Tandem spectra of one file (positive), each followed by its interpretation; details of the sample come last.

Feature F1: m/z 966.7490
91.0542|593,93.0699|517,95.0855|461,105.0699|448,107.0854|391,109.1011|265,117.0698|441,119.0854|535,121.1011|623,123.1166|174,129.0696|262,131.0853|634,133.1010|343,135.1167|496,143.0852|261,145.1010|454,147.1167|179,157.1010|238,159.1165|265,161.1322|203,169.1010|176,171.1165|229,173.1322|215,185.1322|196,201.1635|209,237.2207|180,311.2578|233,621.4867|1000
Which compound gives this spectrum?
triacylglycerol; TG 60:13; C63H96O6; [M+NH4]+. Eluted at 68.2 min.
Peak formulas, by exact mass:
- m/z 91.0542 C7H7+
- m/z 93.0699 C7H9+
- m/z 95.0855 C7H11+
- m/z 105.0699 C8H9+
- m/z 107.0854 C8H11+
- m/z 109.1011 C8H13+
- m/z 117.0698 C9H9+
- m/z 119.0854 C9H11+
- m/z 121.1011 C9H13+
- m/z 123.1166 C9H15+
- m/z 129.0696 C10H9+
- m/z 131.0853 C10H11+
- m/z 133.1010 C10H13+
- m/z 135.1167 C10H15+
- m/z 143.0852 C11H11+
- m/z 145.1010 C11H13+
- m/z 147.1167 C11H15+
- m/z 157.1010 C12H13+
- m/z 159.1165 C12H15+
- m/z 161.1322 C12H17+
- m/z 169.1010 C13H13+
- m/z 171.1165 C13H15+
- m/z 173.1322 C13H17+
- m/z 185.1322 C14H17+
- m/z 201.1635 C15H21+
- m/z 237.2207 C16H29O+
- m/z 311.2578 C19H35O3+
- m/z 621.4867 C41H65O4+

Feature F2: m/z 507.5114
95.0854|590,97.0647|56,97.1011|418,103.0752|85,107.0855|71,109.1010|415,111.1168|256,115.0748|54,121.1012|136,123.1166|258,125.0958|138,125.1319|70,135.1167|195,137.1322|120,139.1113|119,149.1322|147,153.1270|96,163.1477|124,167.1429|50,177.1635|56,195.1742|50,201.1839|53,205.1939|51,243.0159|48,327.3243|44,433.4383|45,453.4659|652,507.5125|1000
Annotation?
Tentative composition C34H67O2+. Eluted at 67.5 min.
Peak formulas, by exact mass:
- m/z 95.0854 C7H11+
- m/z 97.0647 C6H9O+
- m/z 97.1011 C7H13+
- m/z 103.0752 C5H11O2+
- m/z 107.0855 C8H11+
- m/z 109.1010 C8H13+
- m/z 111.1168 C8H15+
- m/z 115.0748 C6H11O2+
- m/z 121.1012 C9H13+
- m/z 123.1166 C9H15+
- m/z 125.0958 C8H13O+
- m/z 125.1319 C9H17+
- m/z 135.1167 C10H15+
- m/z 137.1322 C10H17+
- m/z 139.1113 C9H15O+
- m/z 149.1322 C11H17+
- m/z 153.1270 C10H17O+
- m/z 163.1477 C12H19+
- m/z 167.1429 C11H19O+
- m/z 177.1635 C13H21+
- m/z 195.1742 C13H23O+
- m/z 201.1839 C12H25O2+
- m/z 205.1939 C15H25+
- m/z 327.3243 C21H43O2+
- m/z 433.4383 C30H57O+ (C4H10O lost)
- m/z 453.4659 C30H61O2+ (C4H6 lost)
- m/z 507.5125 C34H67O2+ (precursor)

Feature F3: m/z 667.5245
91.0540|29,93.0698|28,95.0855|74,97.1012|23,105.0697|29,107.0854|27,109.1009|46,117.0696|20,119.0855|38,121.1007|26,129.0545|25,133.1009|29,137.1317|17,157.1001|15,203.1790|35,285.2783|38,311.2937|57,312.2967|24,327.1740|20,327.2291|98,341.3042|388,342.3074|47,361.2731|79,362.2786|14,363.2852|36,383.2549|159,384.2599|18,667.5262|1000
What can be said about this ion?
Tentative composition C41H72NaO5+. Eluted at 61.5 min.
Peak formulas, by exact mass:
- m/z 91.0540 C7H7+
- m/z 93.0698 C7H9+
- m/z 95.0855 C7H11+
- m/z 97.1012 C7H13+
- m/z 105.0697 C8H9+
- m/z 107.0854 C8H11+
- m/z 109.1009 C8H13+
- m/z 117.0696 C9H9+
- m/z 119.0855 C9H11+
- m/z 121.1007 C9H13+
- m/z 129.0545 C6H9O3+
- m/z 133.1009 C10H13+
- m/z 137.1317 C10H17+
- m/z 203.1790 C15H23+
- m/z 285.2783 C18H37O2+
- m/z 311.2937 C20H39O2+
- m/z 327.2291 C20H32NaO2+
- m/z 341.3042 C21H41O3+
- m/z 361.2731 C23H37O3+
- m/z 363.2852 C21H40NaO3+
- m/z 383.2549 C23H36NaO3+
- m/z 667.5262 C41H72NaO5+ (precursor)

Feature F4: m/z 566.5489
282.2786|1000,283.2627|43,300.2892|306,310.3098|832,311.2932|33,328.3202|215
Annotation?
Likely formula C36H71NO3 ([M+H]+, ion C36H72NO3+). Likely class: Fatty Acyls. Eluted at 61.6 min.
Chance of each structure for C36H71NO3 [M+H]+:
- N-hexadecanoyl-N-(2-hydroxyethyl)octadecanamide, CCCCCCCCCCCCCCCCCC(=O)N(CCO)C(=O)CCCCCCCCCCCCCCC: 0.06
- CCCCCCCCCCCCCCCCCC(=O)NCCOC(=O)CCCCCCCCCCCCCCC (in silico): 0.03
- CCCCCCCCCCCCCCCCCC(=O)OCCNC(=O)CCCCCCCCCCCCCCC (in silico): 0.03
- none of these: 0.88
Peak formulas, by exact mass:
- m/z 282.2786 C18H36NO+
- m/z 283.2627 C18H35O2+
- m/z 300.2892 C18H38NO2+
- m/z 310.3098 C20H40NO+
- m/z 328.3202 C20H42NO2+

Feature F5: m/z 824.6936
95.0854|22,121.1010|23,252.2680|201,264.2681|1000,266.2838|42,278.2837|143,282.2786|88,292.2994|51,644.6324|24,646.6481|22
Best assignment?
HexCer 18:1;O2/25:1, C49H93NO8, [M+H]+; hexosylceramide by its class-specific fragments. Double-bond positions are not determined. Eluted at 63.8 min.
Peak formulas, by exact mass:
- m/z 252.2680 C17H34N+
- m/z 264.2681 C18H34N+
- m/z 266.2838 C18H36N+
- m/z 278.2837 C19H36N+
- m/z 282.2786 C18H36NO+
- m/z 292.2994 C20H38N+

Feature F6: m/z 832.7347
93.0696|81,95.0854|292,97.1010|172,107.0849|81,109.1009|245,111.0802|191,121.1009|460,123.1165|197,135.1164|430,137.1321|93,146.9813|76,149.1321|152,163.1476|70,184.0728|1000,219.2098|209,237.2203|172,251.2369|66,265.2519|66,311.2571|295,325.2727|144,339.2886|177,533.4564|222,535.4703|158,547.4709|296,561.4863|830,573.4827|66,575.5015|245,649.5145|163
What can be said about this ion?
Level 3: TG 49:3 | C52H94O6 | [M+NH4]+. Eluted at 69.7 min.
Peak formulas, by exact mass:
- m/z 93.0696 C7H9+
- m/z 95.0854 C7H11+
- m/z 97.1010 C7H13+
- m/z 107.0849 C8H11+
- m/z 109.1009 C8H13+
- m/z 111.0802 C7H11O+
- m/z 121.1009 C9H13+
- m/z 123.1165 C9H15+
- m/z 135.1164 C10H15+
- m/z 137.1321 C10H17+
- m/z 149.1321 C11H17+
- m/z 163.1476 C12H19+
- m/z 219.2098 C16H27+
- m/z 237.2203 C16H29O+
- m/z 251.2369 C17H31O+
- m/z 265.2519 C18H33O+
- m/z 311.2571 C19H35O3+
- m/z 325.2727 C20H37O3+
- m/z 339.2886 C21H39O3+
- m/z 533.4564 C34H61O4+
- m/z 535.4703 C34H63O4+
- m/z 547.4709 C35H63O4+
- m/z 561.4863 C36H65O4+
- m/z 575.5015 C37H67O4+

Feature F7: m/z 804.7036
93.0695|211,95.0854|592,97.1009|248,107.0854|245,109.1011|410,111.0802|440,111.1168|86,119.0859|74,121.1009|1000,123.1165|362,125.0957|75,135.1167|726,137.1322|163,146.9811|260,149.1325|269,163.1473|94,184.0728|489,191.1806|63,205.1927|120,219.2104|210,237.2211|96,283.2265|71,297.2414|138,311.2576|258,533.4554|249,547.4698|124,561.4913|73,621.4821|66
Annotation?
triacylglycerol; TG 47:3; C50H90O6; [M+NH4]+. Sum composition; the individual chains are not resolved. Eluted at 68.8 min.
Peak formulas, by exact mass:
- m/z 93.0695 C7H9+
- m/z 95.0854 C7H11+
- m/z 97.1009 C7H13+
- m/z 107.0854 C8H11+
- m/z 109.1011 C8H13+
- m/z 111.0802 C7H11O+
- m/z 111.1168 C8H15+
- m/z 119.0859 C9H11+
- m/z 121.1009 C9H13+
- m/z 123.1165 C9H15+
- m/z 125.0957 C8H13O+
- m/z 135.1167 C10H15+
- m/z 137.1322 C10H17+
- m/z 149.1325 C11H17+
- m/z 163.1473 C12H19+
- m/z 219.2104 C16H27+
- m/z 237.2211 C16H29O+
- m/z 283.2265 C17H31O3+
- m/z 297.2414 C18H33O3+
- m/z 311.2576 C19H35O3+
- m/z 533.4554 C34H61O4+
- m/z 547.4698 C35H63O4+

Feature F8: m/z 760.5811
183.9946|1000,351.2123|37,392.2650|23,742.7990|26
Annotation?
Likely formula C42H82NO8P ([M+H]+, ion C42H83NO8P+). Likely class: Glycerophospholipids. Eluted at 68.5 min.

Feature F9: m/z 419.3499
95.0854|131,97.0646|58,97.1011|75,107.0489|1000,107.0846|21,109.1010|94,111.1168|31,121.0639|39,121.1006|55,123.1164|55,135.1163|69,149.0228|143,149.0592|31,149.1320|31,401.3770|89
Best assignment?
Composition C27H47O3+; not identified further. Eluted at 62.1 min.
Peak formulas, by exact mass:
- m/z 95.0854 C7H11+
- m/z 97.0646 C6H9O+
- m/z 97.1011 C7H13+
- m/z 107.0489 C7H7O+
- m/z 109.1010 C8H13+
- m/z 121.1006 C9H13+
- m/z 123.1164 C9H15+
- m/z 135.1163 C10H15+

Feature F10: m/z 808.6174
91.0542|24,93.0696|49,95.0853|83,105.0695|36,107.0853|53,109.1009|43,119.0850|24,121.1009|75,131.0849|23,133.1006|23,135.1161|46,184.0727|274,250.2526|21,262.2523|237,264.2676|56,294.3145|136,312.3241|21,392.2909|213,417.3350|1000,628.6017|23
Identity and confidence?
Composition C47H87NO7P+; not identified further. Likely class: Glycerophospholipids. Eluted at 61.7 min.
Peak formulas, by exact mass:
- m/z 93.0696 C7H9+
- m/z 95.0853 C7H11+
- m/z 107.0853 C8H11+
- m/z 109.1009 C8H13+
- m/z 121.1009 C9H13+
- m/z 135.1161 C10H15+
- m/z 184.0727 C5H15NO4P+
- m/z 262.2523 C18H32N+
- m/z 264.2676 C18H34N+
- m/z 294.3145 C20H40N+
- m/z 392.2909 C20H43NO4P+
- m/z 417.3350 C27H45O3+

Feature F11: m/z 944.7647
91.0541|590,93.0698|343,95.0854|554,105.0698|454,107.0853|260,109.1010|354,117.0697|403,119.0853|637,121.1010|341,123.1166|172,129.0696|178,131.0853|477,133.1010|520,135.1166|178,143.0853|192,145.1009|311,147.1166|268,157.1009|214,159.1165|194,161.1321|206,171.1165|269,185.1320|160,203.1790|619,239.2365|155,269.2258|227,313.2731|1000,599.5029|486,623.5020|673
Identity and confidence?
Lipid: TG 58:10 (C61H98O6, [M+NH4]+). Sum composition; the individual chains are not resolved. Eluted at 69.4 min.
Peak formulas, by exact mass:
- m/z 91.0541 C7H7+
- m/z 93.0698 C7H9+
- m/z 95.0854 C7H11+
- m/z 105.0698 C8H9+
- m/z 107.0853 C8H11+
- m/z 109.1010 C8H13+
- m/z 117.0697 C9H9+
- m/z 119.0853 C9H11+
- m/z 121.1010 C9H13+
- m/z 123.1166 C9H15+
- m/z 129.0696 C10H9+
- m/z 131.0853 C10H11+
- m/z 133.1010 C10H13+
- m/z 135.1166 C10H15+
- m/z 143.0853 C11H11+
- m/z 145.1009 C11H13+
- m/z 147.1166 C11H15+
- m/z 157.1009 C12H13+
- m/z 159.1165 C12H15+
- m/z 161.1321 C12H17+
- m/z 171.1165 C13H15+
- m/z 185.1320 C14H17+
- m/z 203.1790 C15H23+
- m/z 239.2365 C16H31O+
- m/z 269.2258 C20H29+
- m/z 313.2731 C19H37O3+
- m/z 599.5029 C39H67O4+
- m/z 623.5020 C41H67O4+

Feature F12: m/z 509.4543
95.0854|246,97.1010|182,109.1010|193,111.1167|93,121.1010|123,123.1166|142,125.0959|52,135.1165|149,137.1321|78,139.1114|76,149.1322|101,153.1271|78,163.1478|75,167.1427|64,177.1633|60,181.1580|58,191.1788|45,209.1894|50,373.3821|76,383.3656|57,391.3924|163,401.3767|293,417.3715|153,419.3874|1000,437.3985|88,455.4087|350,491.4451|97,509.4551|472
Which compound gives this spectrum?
Composition C32H61O4+; not identified further. Eluted at 62.2 min.
Peak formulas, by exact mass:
- m/z 95.0854 C7H11+
- m/z 97.1010 C7H13+
- m/z 109.1010 C8H13+
- m/z 111.1167 C8H15+
- m/z 121.1010 C9H13+
- m/z 123.1166 C9H15+
- m/z 125.0959 C8H13O+
- m/z 135.1165 C10H15+
- m/z 137.1321 C10H17+
- m/z 139.1114 C9H15O+
- m/z 149.1322 C11H17+
- m/z 153.1271 C10H17O+
- m/z 163.1478 C12H19+
- m/z 167.1427 C11H19O+
- m/z 177.1633 C13H21+
- m/z 181.1580 C12H21O+
- m/z 191.1788 C14H23+
- m/z 209.1894 C14H25O+
- m/z 373.3821 C27H49+
- m/z 391.3924 C27H51O+
- m/z 419.3874 C28H51O2+ (C4H10O2 lost)
- m/z 437.3985 C28H53O3+ (C4H8O lost)
- m/z 455.4087 C28H55O4+ (C4H6 lost)
- m/z 491.4451 C32H59O3+ (H2O lost)
- m/z 509.4551 C32H61O4+ (precursor)

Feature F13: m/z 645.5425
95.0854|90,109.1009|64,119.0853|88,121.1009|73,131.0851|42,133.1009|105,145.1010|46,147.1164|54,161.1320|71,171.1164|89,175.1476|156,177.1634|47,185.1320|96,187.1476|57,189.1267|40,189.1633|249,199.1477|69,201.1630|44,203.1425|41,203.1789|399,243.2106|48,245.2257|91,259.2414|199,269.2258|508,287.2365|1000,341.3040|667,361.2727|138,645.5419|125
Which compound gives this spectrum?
Likely formula C41H72O5 ([M+H]+, ion C41H73O5+). Likely class: Glycerolipids. Eluted at 61.5 min.
Peak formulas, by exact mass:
- m/z 95.0854 C7H11+
- m/z 109.1009 C8H13+
- m/z 119.0853 C9H11+
- m/z 121.1009 C9H13+
- m/z 131.0851 C10H11+
- m/z 133.1009 C10H13+
- m/z 145.1010 C11H13+
- m/z 147.1164 C11H15+
- m/z 161.1320 C12H17+
- m/z 171.1164 C13H15+
- m/z 175.1476 C13H19+
- m/z 177.1634 C13H21+
- m/z 185.1320 C14H17+
- m/z 187.1476 C14H19+
- m/z 189.1267 C13H17O+
- m/z 189.1633 C14H21+
- m/z 199.1477 C15H19+
- m/z 201.1630 C15H21+
- m/z 203.1425 C14H19O+
- m/z 203.1789 C15H23+
- m/z 243.2106 C18H27+
- m/z 245.2257 C18H29+
- m/z 259.2414 C19H31+
- m/z 269.2258 C20H29+
- m/z 287.2365 C20H31O+
- m/z 341.3040 C21H41O3+
- m/z 361.2727 C23H37O3+
- m/z 645.5419 C41H73O5+ (precursor)

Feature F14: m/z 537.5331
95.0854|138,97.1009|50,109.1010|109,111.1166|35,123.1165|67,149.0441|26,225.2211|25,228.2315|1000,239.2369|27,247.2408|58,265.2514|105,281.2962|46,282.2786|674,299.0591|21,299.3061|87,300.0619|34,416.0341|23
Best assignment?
Likely formula C34H68N2O2 ([M+H]+, ion C34H69N2O2+). Likely class: Fatty Acyls. Eluted at 59.5 min.
Peak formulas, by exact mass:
- m/z 95.0854 C7H11+
- m/z 97.1009 C7H13+
- m/z 109.1010 C8H13+
- m/z 123.1165 C9H15+
- m/z 228.2315 C14H30NO+
- m/z 247.2408 C18H31+
- m/z 265.2514 C18H33O+
- m/z 282.2786 C18H36NO+
- m/z 299.3061 C18H39N2O+

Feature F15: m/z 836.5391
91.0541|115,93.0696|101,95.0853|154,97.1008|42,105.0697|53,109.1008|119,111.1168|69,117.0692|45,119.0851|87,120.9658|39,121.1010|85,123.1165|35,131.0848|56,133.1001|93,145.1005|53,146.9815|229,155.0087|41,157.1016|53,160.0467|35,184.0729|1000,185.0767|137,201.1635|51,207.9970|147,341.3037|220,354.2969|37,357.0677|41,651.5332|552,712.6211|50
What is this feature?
[M+H]+ of PS 40:6, C46H78NO10P. Eluted at 65.2 min.
Peak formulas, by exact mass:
- m/z 91.0541 C7H7+
- m/z 93.0696 C7H9+
- m/z 95.0853 C7H11+
- m/z 97.1008 C7H13+
- m/z 105.0697 C8H9+
- m/z 109.1008 C8H13+
- m/z 111.1168 C8H15+
- m/z 117.0692 C9H9+
- m/z 119.0851 C9H11+
- m/z 121.1010 C9H13+
- m/z 131.0848 C10H11+
- m/z 133.1001 C10H13+
- m/z 145.1005 C11H13+
- m/z 157.1016 C12H13+
- m/z 184.0729 C5H15NO4P+
- m/z 201.1635 C15H21+
- m/z 341.3037 C21H41O3+

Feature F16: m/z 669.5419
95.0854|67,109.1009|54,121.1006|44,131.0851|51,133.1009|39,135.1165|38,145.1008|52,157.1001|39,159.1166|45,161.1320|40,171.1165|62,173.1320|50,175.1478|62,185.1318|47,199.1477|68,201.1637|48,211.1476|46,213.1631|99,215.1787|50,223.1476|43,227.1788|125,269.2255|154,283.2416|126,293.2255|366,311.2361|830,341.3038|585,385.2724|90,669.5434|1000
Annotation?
DG 18:0_22:6, C43H72O5, [M+H]+ (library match). Belongs to diacylglycerol. Eluted at 61.0 min.
Peak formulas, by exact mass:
- m/z 95.0854 C7H11+
- m/z 109.1009 C8H13+
- m/z 121.1006 C9H13+
- m/z 131.0851 C10H11+
- m/z 133.1009 C10H13+
- m/z 135.1165 C10H15+
- m/z 145.1008 C11H13+
- m/z 157.1001 C12H13+
- m/z 159.1166 C12H15+
- m/z 161.1320 C12H17+
- m/z 171.1165 C13H15+
- m/z 173.1320 C13H17+
- m/z 175.1478 C13H19+
- m/z 185.1318 C14H17+
- m/z 199.1477 C15H19+
- m/z 201.1637 C15H21+
- m/z 211.1476 C16H19+
- m/z 213.1631 C16H21+
- m/z 215.1787 C16H23+
- m/z 223.1476 C17H19+
- m/z 227.1788 C17H23+
- m/z 269.2255 C20H29+
- m/z 283.2416 C21H31+
- m/z 293.2255 C22H29+
- m/z 311.2361 C22H31O+
- m/z 341.3038 C21H41O3+
- m/z 385.2724 C25H37O3+
- m/z 669.5434 C43H73O5+ (precursor)

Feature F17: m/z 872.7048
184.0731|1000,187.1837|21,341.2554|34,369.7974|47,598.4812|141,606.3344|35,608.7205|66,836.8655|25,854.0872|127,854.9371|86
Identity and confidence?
phosphatidylcholine; PC 42:1; C50H98NO8P; [M+H]+. Eluted at 64.7 min.
Peak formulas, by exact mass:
- m/z 184.0731 C5H15NO4P+
- m/z 598.4812 C31H69NO7P+

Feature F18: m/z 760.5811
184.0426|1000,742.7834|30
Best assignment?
Composition C42H83NO8P+; not identified further. Likely class: Glycerophospholipids. Eluted at 69.7 min.

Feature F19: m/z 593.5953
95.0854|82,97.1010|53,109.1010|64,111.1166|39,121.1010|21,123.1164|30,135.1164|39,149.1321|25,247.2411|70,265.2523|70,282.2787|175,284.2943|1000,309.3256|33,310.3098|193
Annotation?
Composition C38H77N2O2+; not identified further. Likely class: Fatty Acyls. Eluted at 64.6 min.
Peak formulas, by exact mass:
- m/z 95.0854 C7H11+
- m/z 97.1010 C7H13+
- m/z 109.1010 C8H13+
- m/z 247.2411 C18H31+
- m/z 265.2523 C18H33O+
- m/z 282.2787 C18H36NO+
- m/z 284.2943 C18H38NO+
- m/z 310.3098 C20H40NO+

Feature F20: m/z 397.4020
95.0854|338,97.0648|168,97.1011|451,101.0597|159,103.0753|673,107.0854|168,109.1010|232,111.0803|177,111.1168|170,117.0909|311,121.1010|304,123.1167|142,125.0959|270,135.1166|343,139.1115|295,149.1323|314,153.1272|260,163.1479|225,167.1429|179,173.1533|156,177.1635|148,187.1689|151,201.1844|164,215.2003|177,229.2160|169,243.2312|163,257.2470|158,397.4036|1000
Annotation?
Tentative composition C26H53O2+. Likely class: Fatty Acyls. Eluted at 61.1 min.
Peak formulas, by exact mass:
- m/z 95.0854 C7H11+
- m/z 97.0648 C6H9O+
- m/z 97.1011 C7H13+
- m/z 101.0597 C5H9O2+
- m/z 103.0753 C5H11O2+
- m/z 107.0854 C8H11+
- m/z 109.1010 C8H13+
- m/z 111.0803 C7H11O+
- m/z 111.1168 C8H15+
- m/z 117.0909 C6H13O2+
- m/z 121.1010 C9H13+
- m/z 123.1167 C9H15+
- m/z 125.0959 C8H13O+
- m/z 135.1166 C10H15+
- m/z 139.1115 C9H15O+
- m/z 149.1323 C11H17+
- m/z 153.1272 C10H17O+
- m/z 163.1479 C12H19+
- m/z 167.1429 C11H19O+
- m/z 173.1533 C10H21O2+
- m/z 177.1635 C13H21+
- m/z 187.1689 C11H23O2+
- m/z 201.1844 C12H25O2+
- m/z 215.2003 C13H27O2+
- m/z 229.2160 C14H29O2+
- m/z 243.2312 C15H31O2+
- m/z 257.2470 C16H33O2+
- m/z 397.4036 C26H53O2+ (precursor)

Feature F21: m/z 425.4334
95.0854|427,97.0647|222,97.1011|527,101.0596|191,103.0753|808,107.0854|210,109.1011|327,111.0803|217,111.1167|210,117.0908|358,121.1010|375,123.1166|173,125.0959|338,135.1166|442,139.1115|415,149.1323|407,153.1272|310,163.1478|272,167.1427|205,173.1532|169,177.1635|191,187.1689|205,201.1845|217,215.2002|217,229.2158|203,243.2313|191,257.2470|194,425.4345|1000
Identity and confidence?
Composition C28H57O2+; not identified further. Eluted at 63.8 min.
Peak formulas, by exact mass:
- m/z 95.0854 C7H11+
- m/z 97.0647 C6H9O+
- m/z 97.1011 C7H13+
- m/z 101.0596 C5H9O2+
- m/z 103.0753 C5H11O2+
- m/z 107.0854 C8H11+
- m/z 109.1011 C8H13+
- m/z 111.0803 C7H11O+
- m/z 111.1167 C8H15+
- m/z 117.0908 C6H13O2+
- m/z 121.1010 C9H13+
- m/z 123.1166 C9H15+
- m/z 125.0959 C8H13O+
- m/z 135.1166 C10H15+
- m/z 139.1115 C9H15O+
- m/z 149.1323 C11H17+
- m/z 153.1272 C10H17O+
- m/z 163.1478 C12H19+
- m/z 167.1427 C11H19O+
- m/z 173.1532 C10H21O2+
- m/z 177.1635 C13H21+
- m/z 187.1689 C11H23O2+
- m/z 201.1845 C12H25O2+
- m/z 215.2002 C13H27O2+
- m/z 229.2158 C14H29O2+
- m/z 243.2313 C15H31O2+
- m/z 257.2470 C16H33O2+
- m/z 425.4345 C28H57O2+ (precursor)

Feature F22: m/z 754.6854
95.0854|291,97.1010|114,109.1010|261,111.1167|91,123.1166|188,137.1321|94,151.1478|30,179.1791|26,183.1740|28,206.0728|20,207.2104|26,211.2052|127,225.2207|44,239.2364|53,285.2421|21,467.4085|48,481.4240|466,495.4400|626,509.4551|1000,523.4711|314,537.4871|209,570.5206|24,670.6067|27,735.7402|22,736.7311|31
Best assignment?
Level 3: TG 43:0 | C46H88O6 | [M+NH4]+. Eluted at 69.0 min.
Peak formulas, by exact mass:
- m/z 95.0854 C7H11+
- m/z 97.1010 C7H13+
- m/z 109.1010 C8H13+
- m/z 111.1167 C8H15+
- m/z 123.1166 C9H15+
- m/z 137.1321 C10H17+
- m/z 211.2052 C14H27O+
- m/z 225.2207 C15H29O+
- m/z 239.2364 C16H31O+
- m/z 467.4085 C29H55O4+
- m/z 481.4240 C30H57O4+
- m/z 495.4400 C31H59O4+
- m/z 509.4551 C32H61O4+
- m/z 523.4711 C33H63O4+
- m/z 537.4871 C34H65O4+

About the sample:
Species: Mus musculus
Instrument: LTQ Orbitrap Velos
This injection: strain: C57BL/6J; material: brain cortex; treatment: West Nile virus E218A mutant; method: LC-MS/MS lipidomics, positive mode, C18 150 mm; time: 4 days; extract: MPLEx chloroform/methanol, lipid phase
Title: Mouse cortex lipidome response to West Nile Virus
Keywords: omics, lipidomics, WNV
